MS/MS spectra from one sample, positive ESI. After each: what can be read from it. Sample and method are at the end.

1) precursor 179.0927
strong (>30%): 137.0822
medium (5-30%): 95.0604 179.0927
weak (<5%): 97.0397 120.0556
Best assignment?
Ion formula C8H11N4O+; adduct and structure open. Observed at 746 s.
Assigned peaks: 179.0927 C8H11N4O+ (precursor) | 137.0822 C6H9N4+ (C2H2O lost) | 120.0556 C6H6N3+ (C2H5NO lost) | 97.0397 C4H5N2O+ (C4H6N2 lost) | 95.0604 C5H7N2+ (C3H4N2O lost)

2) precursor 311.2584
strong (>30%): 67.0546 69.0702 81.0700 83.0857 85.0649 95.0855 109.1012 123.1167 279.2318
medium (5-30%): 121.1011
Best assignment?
Ion formula C19H35O3+; adduct and structure open. Likely class: Fatty Acyls. Observed at 698 s.
Assigned peaks: 279.2318 C18H31O2+ (CH4O lost) | 123.1167 C9H15+ (C10H20O3 lost) | 121.1011 C9H13+ (C10H22O3 lost) | 109.1012 C8H13+ | 95.0855 C7H11+ | 85.0649 C5H9O+ | 83.0857 C6H11+ | 81.0700 C6H9+ | 69.0702 C5H9+ | 67.0546 C5H7+

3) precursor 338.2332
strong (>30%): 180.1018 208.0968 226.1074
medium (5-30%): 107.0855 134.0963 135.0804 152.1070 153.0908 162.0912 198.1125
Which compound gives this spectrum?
Likely formula C19H31NO4 ([M+H]+, ion C19H32NO4+). Observed at 717 s.
Assigned peaks: 226.1074 C11H16NO4+ (C8H16 lost) | 208.0968 C11H14NO3+ (C8H18O lost) | 198.1125 C10H16NO3+ (C9H16O lost) | 180.1018 C10H14NO2+ (C9H18O2 lost) | 162.0912 C10H12NO+ (C9H20O3 lost) | 153.0908 C9H13O2+ (C10H19NO2 lost) | 152.1070 C9H14NO+ (C10H18O3 lost) | 135.0804 C9H11O+ | 134.0963 C9H12N+ | 107.0855 C8H11+

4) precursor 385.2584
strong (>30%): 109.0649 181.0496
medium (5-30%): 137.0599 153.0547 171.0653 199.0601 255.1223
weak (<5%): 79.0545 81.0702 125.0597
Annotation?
Likely formula C21H36O6 ([M+H]+, ion C21H37O6+). Observed at 741 s.
Chance of each structure for C21H36O6 [M+H]+: 0.22 tributyl cyclohexane-1,2,3-tricarboxylate, CCCCOC(=O)C1CCCC(C(=O)OCCCC)C1C(=O)OCCCC | 0.15 tributyl cyclohexane-1,2,4-tricarboxylate, CCCCOC(=O)C1CCC(C(=O)OCCCC)C(C(=O)OCCCC)C1 | 0.09 tris(2-methylpropyl) cyclohexane-1,2,3-tricarboxylate, CC(C)COC(=O)C1CCCC(C(=O)OCC(C)C)C1C(=O)OCC(C)C | 0.06 tributyl cyclohexane-1,3,5-tricarboxylate, CCCCOC(=O)C1CC(C(=O)OCCCC)CC(C(=O)OCCCC)C1 | 0.06 tris(2-methylpropyl) cyclohexane-1,2,4-tricarboxylate, CC(C)COC(=O)C1CCC(C(=O)OCC(C)C)C(C(=O)OCC(C)C)C1 | 0.42 not listed
Assigned peaks: 255.1223 C13H19O5+ (C8H18O lost) | 199.0601 C9H11O5+ (C12H26O lost) | 181.0496 C9H9O4+ | 171.0653 C8H11O4+ | 153.0547 C8H9O3+ | 137.0599 C8H9O2+ | 125.0597 C7H9O2+ | 109.0649 C7H9O+ | 81.0702 C6H9+ | 79.0545 C6H7+

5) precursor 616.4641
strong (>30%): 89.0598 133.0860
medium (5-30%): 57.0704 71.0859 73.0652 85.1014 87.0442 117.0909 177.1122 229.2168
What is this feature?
Likely formula C30H62O11 ([M+NH4]+, ion C30H66NO11+). Likely class: Organooxygen compounds. Observed at 696 s.
Chance of each structure for C30H62O11 [M+NH4]+: 0.46 CCCCCCCCCCOCCOCCOCCOCCOCCOCCOCCOCCOCCOCCO | 0.54 not listed
Assigned peaks: 229.2168 C14H29O2+ | 177.1122 C8H17O4+ | 133.0860 C6H13O3+ | 117.0909 C6H13O2+ | 89.0598 C4H9O2+ | 87.0442 C4H7O2+ | 85.1014 C6H13+ | 73.0652 C4H9O+ | 71.0859 C5H11+ | 57.0704 C4H9+

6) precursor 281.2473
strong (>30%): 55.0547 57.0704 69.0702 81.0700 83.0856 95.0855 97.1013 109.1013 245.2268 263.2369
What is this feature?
Ion formula C18H33O2+; adduct and structure open. Likely class: Fatty Acyls. Observed at 711 s.
Assigned peaks: 263.2369 C18H31O+ (H2O lost) | 245.2268 C18H29+ (2 H2O lost) | 109.1013 C8H13+ (C10H20O2 lost) | 97.1013 C7H13+ (C11H20O2 lost) | 95.0855 C7H11+ (C11H22O2 lost) | 83.0856 C6H11+ (C12H22O2 lost) | 81.0700 C6H9+ | 69.0702 C5H9+ | 57.0704 C4H9+ | 55.0547 C4H7+

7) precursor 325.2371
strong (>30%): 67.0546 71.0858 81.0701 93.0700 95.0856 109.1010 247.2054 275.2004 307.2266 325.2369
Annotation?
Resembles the [M+H-H2O]+ spectrum of FA 18:2;O3 (m/z 311.2217); the precursor differs by +CH2. That gives C19H33O4+. Suggests one more CH2 (methylated form or homolog). The link is tentative. Observed at 704 s.
Assigned peaks: 325.2369 C19H33O4+ (precursor) | 307.2266 C19H31O3+ (H2O lost) | 275.2004 C18H27O2+ (CH6O2 lost) | 109.1010 C8H13+ | 95.0856 C7H11+ | 93.0700 C7H9+ | 81.0701 C6H9+ | 67.0546 C5H7+

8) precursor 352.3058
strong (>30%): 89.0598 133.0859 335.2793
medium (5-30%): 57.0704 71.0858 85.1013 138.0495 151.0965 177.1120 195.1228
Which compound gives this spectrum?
Likely formula C18H38O5 ([M+NH4]+, ion C18H42NO5+). Likely class: Organooxygen compounds. Observed at 701 s.
Chance of each structure for C18H38O5 [M+NH4]+: 0.37 2-[2-[2-(2-decoxyethoxy)ethoxy]ethoxy]ethanol, CCCCCCCCCCOCCOCCOCCOCCO | 0.05 2-[2-[2-[2-(8-methylnonoxy)ethoxy]ethoxy]ethoxy]ethanol, CC(C)CCCCCCCOCCOCCOCCOCCO | 0.58 not listed
Assigned peaks: 335.2793 C18H39O5+ (NH3 lost) | 195.1228 C8H19O5+ (C10H23N lost) | 151.0965 C6H15O4+ | 85.1013 C6H13+ | 71.0858 C5H11+ | 57.0704 C4H9+

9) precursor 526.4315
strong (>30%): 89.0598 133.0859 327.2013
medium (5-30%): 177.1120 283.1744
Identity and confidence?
Likely formula C27H56O8 ([M+NH4]+, ion C27H60NO8+). Likely class: Organooxygen compounds. Observed at 737 s.
Chance of each structure for C27H56O8 [M+NH4]+: 0.19 CCCCCCCCCCCCCOCCOCCOCCOCCOCCOCCOCCO | 0.10 CCCCCCCCCCCC(C)OCCOCCOCCOCCOCCOCCOCCO (in silico) | 0.71 not listed
Assigned peaks: 327.2013 C14H31O8+ (C13H29N lost) | 283.1744 C12H27O7+

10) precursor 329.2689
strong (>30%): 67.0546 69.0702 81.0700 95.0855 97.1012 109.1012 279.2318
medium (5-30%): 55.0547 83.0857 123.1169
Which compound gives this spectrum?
Likely formula C19H36O4 ([M+H]+, ion C19H37O4+). Observed at 699 s.
Assigned peaks: 279.2318 C18H31O2+ (CH6O2 lost) | 123.1169 C9H15+ | 109.1012 C8H13+ | 97.1012 C7H13+ | 95.0855 C7H11+ | 83.0857 C6H11+ | 81.0700 C6H9+ | 69.0702 C5H9+ | 67.0546 C5H7+ | 55.0547 C4H7+

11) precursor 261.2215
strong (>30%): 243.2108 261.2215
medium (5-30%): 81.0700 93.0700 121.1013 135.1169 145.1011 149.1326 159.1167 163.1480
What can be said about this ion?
Ion formula C18H29O+; adduct and structure open. Observed at 694 s.
Assigned peaks: 261.2215 C18H29O+ (precursor) | 243.2108 C18H27+ (H2O lost) | 163.1480 C12H19+ (C6H10O lost) | 159.1167 C12H15+ (C6H14O lost) | 149.1326 C11H17+ (C7H12O lost) | 145.1011 C11H13+ (C7H16O lost) | 135.1169 C10H15+ (C8H14O lost) | 121.1013 C9H13+ (C9H16O lost) | 93.0700 C7H9+ (C11H20O lost) | 81.0700 C6H9+ (C12H20O lost)

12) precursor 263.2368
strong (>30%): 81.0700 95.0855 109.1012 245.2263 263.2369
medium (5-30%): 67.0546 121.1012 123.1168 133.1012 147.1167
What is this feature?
Ion formula C18H31O+; adduct and structure open. Likely class: Fatty Acyls. Observed at 706 s.
Assigned peaks: 263.2369 C18H31O+ (precursor) | 245.2263 C18H29+ (H2O lost) | 147.1167 C11H15+ (C7H16O lost) | 133.1012 C10H13+ (C8H18O lost) | 123.1168 C9H15+ (C9H16O lost) | 121.1012 C9H13+ (C9H18O lost) | 109.1012 C8H13+ (C10H18O lost) | 95.0855 C7H11+ (C11H20O lost) | 81.0700 C6H9+ (C12H22O lost) | 67.0546 C5H7+ (C13H24O lost)

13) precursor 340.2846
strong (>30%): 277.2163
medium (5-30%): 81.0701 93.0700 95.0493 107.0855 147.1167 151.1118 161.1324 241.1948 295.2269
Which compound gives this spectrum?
Ion formula C20H38NO3+; adduct and structure open. Observed at 711 s.
Assigned peaks: 295.2269 C18H31O3+ (C2H7N lost) | 277.2163 C18H29O2+ (C2H9NO lost) | 241.1948 C18H25+ (C2H13NO3 lost) | 161.1324 C12H17+ (C8H21NO3 lost) | 151.1118 C10H15O+ (C10H23NO2 lost) | 147.1167 C11H15+ (C9H23NO3 lost) | 107.0855 C8H11+ | 95.0493 C6H7O+ | 93.0700 C7H9+ | 81.0701 C6H9+

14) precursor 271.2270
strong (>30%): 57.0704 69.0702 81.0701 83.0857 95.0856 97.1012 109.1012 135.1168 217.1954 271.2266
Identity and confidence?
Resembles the [M+H]+ spectrum of FA 18:2;O (m/z 297.2424); the precursor differs by -C2H2. That gives C16H30O3 ([M+H]+). Likely change: C2H2 fewer. Treat the relationship as a lead only. Observed at 701 s.
Assigned peaks: 271.2266 C16H31O3+ (precursor) | 217.1954 C16H25+ (3 H2O lost) | 135.1168 C10H15+ (C6H16O3 lost) | 109.1012 C8H13+ (C8H18O3 lost) | 97.1012 C7H13+ (C9H18O3 lost) | 95.0856 C7H11+ (C9H20O3 lost) | 83.0857 C6H11+ (C10H20O3 lost) | 81.0701 C6H9+ (C10H22O3 lost) | 69.0702 C5H9+ | 57.0704 C4H9+

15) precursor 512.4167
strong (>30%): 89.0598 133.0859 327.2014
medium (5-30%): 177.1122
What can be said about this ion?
Likely formula C26H54O8 ([M+NH4]+, ion C26H58NO8+). Likely class: Organooxygen compounds. Observed at 724 s.
Chance of each structure for C26H54O8 [M+NH4]+: 0.30 Dodecylheptaglycol, CCCCCCCCCCCCOCCOCCOCCOCCOCCOCCOCCO | 0.05 CCCCCCCCCCC(C)OCCOCCOCCOCCOCCOCCOCCO (in silico) | 0.65 not listed
Assigned peaks: 327.2014 C14H31O8+ (C12H27N lost) | 177.1122 C8H17O4+ | 133.0859 C6H13O3+ | 89.0598 C4H9O2+

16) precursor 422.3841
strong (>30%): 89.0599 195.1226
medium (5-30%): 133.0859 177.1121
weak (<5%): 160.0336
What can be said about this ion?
Likely formula C23H48O5 ([M+NH4]+, ion C23H52NO5+). Observed at 740 s.
Chance of each structure for C23H48O5 [M+NH4]+: 0.48 2-[2-[2-(2-pentadecoxyethoxy)ethoxy]ethoxy]ethanol, CCCCCCCCCCCCCCCOCCOCCOCCOCCO | 0.52 not listed
Assigned peaks: 195.1226 C8H19O5+

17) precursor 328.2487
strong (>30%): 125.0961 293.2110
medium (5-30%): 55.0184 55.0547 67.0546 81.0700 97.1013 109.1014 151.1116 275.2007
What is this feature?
Likely formula C18H30O4 ([M+NH4]+, ion C18H34NO4+). Observed at 694 s.
Assigned peaks: 293.2110 C18H29O3+ (H2O + NH3 lost) | 275.2007 C18H27O2+ (2 H2O + NH3 lost) | 151.1116 C10H15O+ (C8H19NO3 lost) | 125.0961 C8H13O+ | 109.1014 C8H13+ | 97.1013 C7H13+ | 81.0700 C6H9+ | 67.0546 C5H7+ | 55.0547 C4H7+ | 55.0184 C3H3O+

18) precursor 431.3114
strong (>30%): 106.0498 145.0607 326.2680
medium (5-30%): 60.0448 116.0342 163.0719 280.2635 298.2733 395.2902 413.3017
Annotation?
Likely formula C22H42N2O6 ([M+H]+, ion C22H43N2O6+). Likely class: Carboxylic acids and derivatives. Observed at 716 s.
Chance of each structure for C22H42N2O6 [M+H]+: 0.30 N-3-hydroxy-13-methyl-hexadecanoyl glycyl-serine, CC(C)CCCCCCCCCCCC(O)CC(=O)NCC(=O)NC(CO)C(=O)O | 0.03 CCCCCCCCCCCCCCC(O)CC(=O)NCC(=O)NC(CO)C(=O)O (in silico) | 0.03 CCCC(C)CCCCCCCCCC(O)CC(=O)NCC(=O)NC(CO)C(=O)O | 0.64 not listed
Assigned peaks: 413.3017 C22H41N2O5+ (H2O lost) | 395.2902 C22H39N2O4+ (2 H2O lost) | 326.2680 C19H36NO3+ (C3H7NO3 lost) | 298.2733 C18H36NO2+ (C4H7NO4 lost) | 280.2635 C18H34NO+ (C4H9NO5 lost) | 163.0719 C5H11N2O4+ | 145.0607 C5H9N2O3+ | 116.0342 C4H6NO3+ | 106.0498 C3H8NO3+ | 60.0448 C2H6NO+

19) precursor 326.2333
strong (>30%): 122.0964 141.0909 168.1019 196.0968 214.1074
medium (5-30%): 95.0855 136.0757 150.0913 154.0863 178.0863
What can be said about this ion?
Likely formula C18H31NO4 ([M+H]+, ion C18H32NO4+). Observed at 710 s.
Assigned peaks: 214.1074 C10H16NO4+ (C8H16 lost) | 196.0968 C10H14NO3+ (C8H18O lost) | 178.0863 C10H12NO2+ (C8H20O2 lost) | 168.1019 C9H14NO2+ (C9H18O2 lost) | 154.0863 C8H12NO2+ (C10H20O2 lost) | 150.0913 C9H12NO+ (C9H20O3 lost) | 141.0909 C8H13O2+ (C10H19NO2 lost) | 136.0757 C8H10NO+ (C10H22O3 lost) | 122.0964 C8H12N+ | 95.0855 C7H11+

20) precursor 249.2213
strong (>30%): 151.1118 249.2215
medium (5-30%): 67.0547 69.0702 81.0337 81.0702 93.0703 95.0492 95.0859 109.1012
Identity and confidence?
Ion formula C17H29O+; adduct and structure open. Observed at 708 s.
Assigned peaks: 249.2215 C17H29O+ (precursor) | 151.1118 C10H15O+ (C7H14 lost) | 109.1012 C8H13+ (C9H16O lost) | 95.0859 C7H11+ (C10H18O lost) | 95.0492 C6H7O+ (C11H22 lost) | 93.0703 C7H9+ (C10H20O lost) | 81.0702 C6H9+ (C11H20O lost) | 81.0337 C5H5O+ (C12H24 lost) | 69.0702 C5H9+ (C12H20O lost) | 67.0547 C5H7+ (C12H22O lost)

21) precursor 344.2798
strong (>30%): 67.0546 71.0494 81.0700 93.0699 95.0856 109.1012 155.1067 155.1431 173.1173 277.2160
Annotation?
Ion formula C19H38NO4+; adduct and structure open. Likely class: Fatty Acyls. Observed at 704 s.
Assigned peaks: 277.2160 C18H29O2+ (CH9NO2 lost) | 173.1173 C9H17O3+ (C10H21NO lost) | 155.1431 C10H19O+ (C9H19NO3 lost) | 155.1067 C9H15O2+ (C10H23NO2 lost) | 109.1012 C8H13+ | 95.0856 C7H11+ | 93.0699 C7H9+ | 81.0700 C6H9+ | 71.0494 C4H7O+ | 67.0546 C5H7+

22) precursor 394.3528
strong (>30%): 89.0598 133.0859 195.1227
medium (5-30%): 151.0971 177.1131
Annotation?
Likely formula C21H44O5 ([M+NH4]+, ion C21H48NO5+). Likely class: Organooxygen compounds. Observed at 742 s.
Chance of each structure for C21H44O5 [M+NH4]+: 0.13 2-[2-[2-(2-tridecoxyethoxy)ethoxy]ethoxy]ethanol, CCCCCCCCCCCCCOCCOCCOCCOCCO | 0.06 2-[2-[2-(2-tridecan-7-yloxyethoxy)ethoxy]ethoxy]ethanol, CCCCCCC(CCCCCC)OCCOCCOCCOCCO | 0.04 CCCCCCCCCCCC(C)OCCOCCOCCOCCO (in silico) | 0.77 not listed
Assigned peaks: 195.1227 C8H19O5+ (C13H29N lost) | 151.0971 C6H15O4+

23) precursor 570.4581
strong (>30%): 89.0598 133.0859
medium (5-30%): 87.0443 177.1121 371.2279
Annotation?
Likely formula C29H60O9 ([M+NH4]+, ion C29H64NO9+). Likely class: Organooxygen compounds. Observed at 737 s.
Chance of each structure for C29H60O9 [M+NH4]+: 0.26 CCCCCCCCCCCC(C)OCCOCCOCCOCCOCCOCCOCCOCCO | 0.14 CCCCCCCCCCCCCOCCOCCOCCOCCOCCOCCOCCOCCO | 0.04 CCCCCCCCCCC(CC)OCCOCCOCCOCCOCCOCCOCCOCCO (in silico) | 0.03 CCCCCCC(CCCCCC)OCCOCCOCCOCCOCCOCCOCCOCCO (in silico) | 0.53 not listed
Assigned peaks: 371.2279 C16H35O9+ (C13H29N lost) | 177.1121 C8H17O4+ | 133.0859 C6H13O3+ | 89.0598 C4H9O2+ | 87.0443 C4H7O2+

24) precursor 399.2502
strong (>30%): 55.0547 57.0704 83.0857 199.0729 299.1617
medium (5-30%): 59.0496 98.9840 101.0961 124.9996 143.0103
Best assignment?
[M+H]+ of C18H39O7P: Tri(butoxyethyl)phosphate, CCCCOCCOP(=O)(OCCOCCCC)OCCOCCCC. Likely class: Organic phosphoric acids and derivatives. Observed at 706 s.
Chance of each structure for C18H39O7P [M+H]+: 0.97 Tri(butoxyethyl)phosphate, CCCCOCCOP(=O)(OCCOCCCC)OCCOCCCC | 0.03 not listed
Assigned peaks: 299.1617 C12H28O6P+ (piece *OP(=O)(OCCOCCCC)OCCOCCCC) | 199.0729 C6H16O5P+ | 143.0103 C2H8O5P+ | 124.9996 C2H6O4P+ | 101.0961 C6H13O+ (piece *CCOCCCC) | 98.9840 H4O4P+ | 83.0857 C6H11+ | 59.0496 C3H7O+ | 57.0704 C4H9+ (piece *CCCC) | 55.0547 C4H7+

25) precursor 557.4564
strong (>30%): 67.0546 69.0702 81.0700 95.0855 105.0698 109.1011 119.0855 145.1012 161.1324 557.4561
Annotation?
Ion formula C36H61O4+; adduct and structure open. Likely class: Fatty Acyls. Observed at 700 s.
Assigned peaks: 557.4561 C36H61O4+ (precursor) | 161.1324 C12H17+ | 145.1012 C11H13+ | 119.0855 C9H11+ | 109.1011 C8H13+ | 105.0698 C8H9+ | 95.0855 C7H11+ | 81.0700 C6H9+ | 69.0702 C5H9+ | 67.0546 C5H7+

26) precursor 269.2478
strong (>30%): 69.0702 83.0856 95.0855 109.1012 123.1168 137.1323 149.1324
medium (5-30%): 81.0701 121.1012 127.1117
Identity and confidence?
Likely formula C17H32O2 ([M+H]+, ion C17H33O2+). Observed at 712 s.
Chance of each structure for C17H32O2 [M+H]+: 0.16 CC(O)CC1C(C)(O)CCC2C(C)(C)CCCC21C | 0.84 not listed
Assigned peaks: 137.1323 C10H17+ (C7H16O2 lost) | 127.1117 C8H15O+ (C9H18O lost) | 123.1168 C9H15+ (C8H18O2 lost) | 121.1012 C9H13+ (C8H20O2 lost) | 109.1012 C8H13+ (C9H20O2 lost) | 95.0855 C7H11+ (C10H22O2 lost) | 83.0856 C6H11+ (C11H22O2 lost) | 81.0701 C6H9+ (C11H24O2 lost) | 69.0702 C5H9+

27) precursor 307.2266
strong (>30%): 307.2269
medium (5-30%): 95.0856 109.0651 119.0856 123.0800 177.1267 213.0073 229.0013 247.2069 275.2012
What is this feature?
Ion formula C19H31O3+; adduct and structure open. Observed at 710 s.
Assigned peaks: 307.2269 C19H31O3+ (precursor) | 275.2012 C18H27O2+ (CH4O lost) | 177.1267 C12H17O+ (C7H14O2 lost) | 123.0800 C8H11O+ (C11H20O2 lost) | 119.0856 C9H11+ (C10H20O3 lost) | 109.0651 C7H9O+ (C12H22O2 lost) | 95.0856 C7H11+

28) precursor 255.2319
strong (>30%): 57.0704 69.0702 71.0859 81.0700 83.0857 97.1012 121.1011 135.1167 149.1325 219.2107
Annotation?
Ion formula C16H31O2+; adduct and structure open. Likely class: Fatty Acyls. Observed at 694 s.
Assigned peaks: 219.2107 C16H27+ (2 H2O lost) | 135.1167 C10H15+ (C6H16O2 lost) | 121.1011 C9H13+ (C7H18O2 lost) | 97.1012 C7H13+ (C9H18O2 lost) | 83.0857 C6H11+ (C10H20O2 lost) | 81.0700 C6H9+ (C10H22O2 lost) | 71.0859 C5H11+ (C11H20O2 lost) | 69.0702 C5H9+ (C11H22O2 lost) | 57.0704 C4H9+ (C12H22O2 lost)

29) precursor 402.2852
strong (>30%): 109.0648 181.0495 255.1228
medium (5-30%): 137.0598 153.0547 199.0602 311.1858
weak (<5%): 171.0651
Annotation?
Likely formula C21H36O6 ([M+NH4]+, ion C21H40NO6+). Observed at 741 s.
Chance of each structure for C21H36O6 [M+NH4]+: 0.22 tributyl cyclohexane-1,2,4-tricarboxylate, CCCCOC(=O)C1CCC(C(=O)OCCCC)C(C(=O)OCCCC)C1 | 0.13 tributyl cyclohexane-1,2,3-tricarboxylate, CCCCOC(=O)C1CCCC(C(=O)OCCCC)C1C(=O)OCCCC | 0.11 tributyl cyclohexane-1,3,5-tricarboxylate, CCCCOC(=O)C1CC(C(=O)OCCCC)CC(C(=O)OCCCC)C1 | 0.09 tris(2-methylpropyl) cyclohexane-1,2,3-tricarboxylate, CC(C)COC(=O)C1CCCC(C(=O)OCC(C)C)C1C(=O)OCC(C)C | 0.07 tris(2-methylpropyl) cyclohexane-1,3,5-tricarboxylate, CC(C)COC(=O)C1CC(C(=O)OCC(C)C)CC(C(=O)OCC(C)C)C1 | 0.38 not listed
Assigned peaks: 199.0602 C9H11O5+ | 181.0495 C9H9O4+ | 171.0651 C8H11O4+ | 153.0547 C8H9O3+ | 137.0598 C8H9O2+ | 109.0648 C7H9O+

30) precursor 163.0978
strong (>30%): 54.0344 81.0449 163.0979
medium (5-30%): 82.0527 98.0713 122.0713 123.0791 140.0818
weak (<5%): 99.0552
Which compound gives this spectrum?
Ion formula C8H11N4+; adduct and structure open. Observed at 740 s.
Assigned peaks: 163.0979 C8H11N4+ (precursor) | 122.0713 C6H8N3+ (C2H3N lost) | 98.0713 C4H8N3+ (C4H3N lost) | 81.0449 C4H5N2+ (C4H6N2 lost) | 54.0344 C3H4N+ (C5H7N3 lost)

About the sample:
Source: Bacteroides thetaiotaomicron
Instrument: Q Exactive
Run details: treatment: Pickles extract; extract: C18 SPE, methanol-water (1:1); strain: VPI-5482; medium: PSB; time: 0 h; method: C18 reverse phase, positive mode, Q Exactive
Dataset: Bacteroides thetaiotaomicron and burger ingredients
